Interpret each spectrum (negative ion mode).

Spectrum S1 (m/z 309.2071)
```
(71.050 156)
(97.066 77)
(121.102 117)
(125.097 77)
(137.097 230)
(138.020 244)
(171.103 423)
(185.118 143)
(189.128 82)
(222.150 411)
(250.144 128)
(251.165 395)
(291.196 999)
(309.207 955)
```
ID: The ion is C18H29O4-. Collision energy 27.5.
Annotated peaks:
  71.050 C4H7O-
  97.066 C6H9O-
  121.102 C9H13-
  125.097 C8H13O-
  137.097 C9H13O-
  171.103 C9H15O3-
  185.118 C10H17O3-
  189.128 C13H17O-
  251.165 C15H23O3- (C3H6O lost)
  291.196 C18H27O3- (H2O lost)
  309.207 C18H29O4- precursor

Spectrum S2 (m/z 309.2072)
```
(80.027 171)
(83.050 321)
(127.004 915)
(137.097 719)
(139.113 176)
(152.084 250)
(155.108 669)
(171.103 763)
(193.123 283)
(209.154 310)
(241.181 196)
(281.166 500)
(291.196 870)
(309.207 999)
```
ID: The ion is C18H29O4-. Collision energy 27.5.
Annotated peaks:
  80.027 C5H4O-•
  83.050 C5H7O-
  127.004 C5H3O4-
  137.097 C9H13O-
  139.113 C9H15O-
  152.084 C9H12O2-•
  155.108 C9H15O2-
  171.103 C9H15O3-
  193.123 C12H17O2-
  209.154 C13H21O2-
  241.181 C14H25O3- (C4H4O lost)
  291.196 C18H27O3- (H2O lost)
  309.207 C18H29O4- precursor

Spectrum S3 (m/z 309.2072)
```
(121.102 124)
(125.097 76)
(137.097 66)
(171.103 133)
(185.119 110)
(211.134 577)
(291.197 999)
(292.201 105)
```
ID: The ion is C18H29O4-. Class: Fatty Acyls. Collision energy 27.5.
Annotated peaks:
  121.102 C9H13-
  125.097 C8H13O-
  137.097 C9H13O-
  171.103 C9H15O3-
  185.119 C10H17O3-
  211.134 C12H19O3- (C6H10O lost)
  291.197 C18H27O3- (H2O lost)

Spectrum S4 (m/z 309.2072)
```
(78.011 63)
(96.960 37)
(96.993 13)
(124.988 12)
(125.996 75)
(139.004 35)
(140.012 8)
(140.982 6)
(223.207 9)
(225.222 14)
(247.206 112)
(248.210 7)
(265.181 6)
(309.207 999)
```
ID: Ion formula probably C18H29O4-. Collision energy 27.5.
Annotated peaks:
  96.993 C4HO3-
  223.207 C15H27O- (C3H2O3 lost)
  225.222 C15H29O- (C3O3 lost)
  247.206 C17H27O- (CH2O3 lost)
  265.181 C16H25O3- (C2H4O lost)
  309.207 C18H29O4- precursor

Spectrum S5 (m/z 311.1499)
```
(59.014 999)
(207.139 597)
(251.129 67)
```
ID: Ion C16H23O6-, likely [M-H]- of C16H24O6; structure open. Collision energy 27.5.
Annotated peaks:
  59.014 C2H3O2-
  207.139 C13H19O2-
  251.129 C14H19O4- (C2H4O2 lost)

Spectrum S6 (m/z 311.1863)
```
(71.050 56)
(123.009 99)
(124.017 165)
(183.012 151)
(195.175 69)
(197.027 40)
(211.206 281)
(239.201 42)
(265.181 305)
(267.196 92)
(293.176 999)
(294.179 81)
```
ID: The ion is C17H27O5-. Collision energy 27.5.
Annotated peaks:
  71.050 C4H7O-
  124.017 C6H4O3-•
  195.175 C13H23O-
  211.206 C14H27O- (C3O4 lost)
  239.201 C15H27O2- (C2O3 lost)
  265.181 C16H25O3- (CH2O2 lost)
  267.196 C16H27O3- (CO2 lost)
  293.176 C17H25O4- (H2O lost)

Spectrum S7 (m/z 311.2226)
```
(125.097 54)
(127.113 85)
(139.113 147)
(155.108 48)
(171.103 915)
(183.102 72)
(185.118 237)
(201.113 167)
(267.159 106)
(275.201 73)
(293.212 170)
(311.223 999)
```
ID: The ion is C18H31O4-. Collision energy 27.5.
Annotated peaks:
  125.097 C8H13O-
  127.113 C8H15O-
  139.113 C9H15O-
  155.108 C9H15O2-
  171.103 C9H15O3-
  183.102 C10H15O3-
  185.118 C10H17O3-
  201.113 C10H17O4-
  275.201 C18H27O2- (2 H2O lost)
  293.212 C18H29O3- (H2O lost)
  311.223 C18H31O4- precursor

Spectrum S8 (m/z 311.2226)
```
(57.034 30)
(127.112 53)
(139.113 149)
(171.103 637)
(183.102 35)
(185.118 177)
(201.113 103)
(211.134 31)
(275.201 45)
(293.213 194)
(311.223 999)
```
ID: The ion is C18H31O4-. Collision energy 27.5.
Annotated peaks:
  57.034 C3H5O-
  127.112 C8H15O-
  139.113 C9H15O-
  171.103 C9H15O3-
  183.102 C10H15O3-
  185.118 C10H17O3-
  201.113 C10H17O4-
  211.134 C12H19O3-
  293.213 C18H29O3- (H2O lost)
  311.223 C18H31O4- precursor

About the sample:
Organism listed for the study: Ardisia japonica
MS platform: Q Exactive
Project: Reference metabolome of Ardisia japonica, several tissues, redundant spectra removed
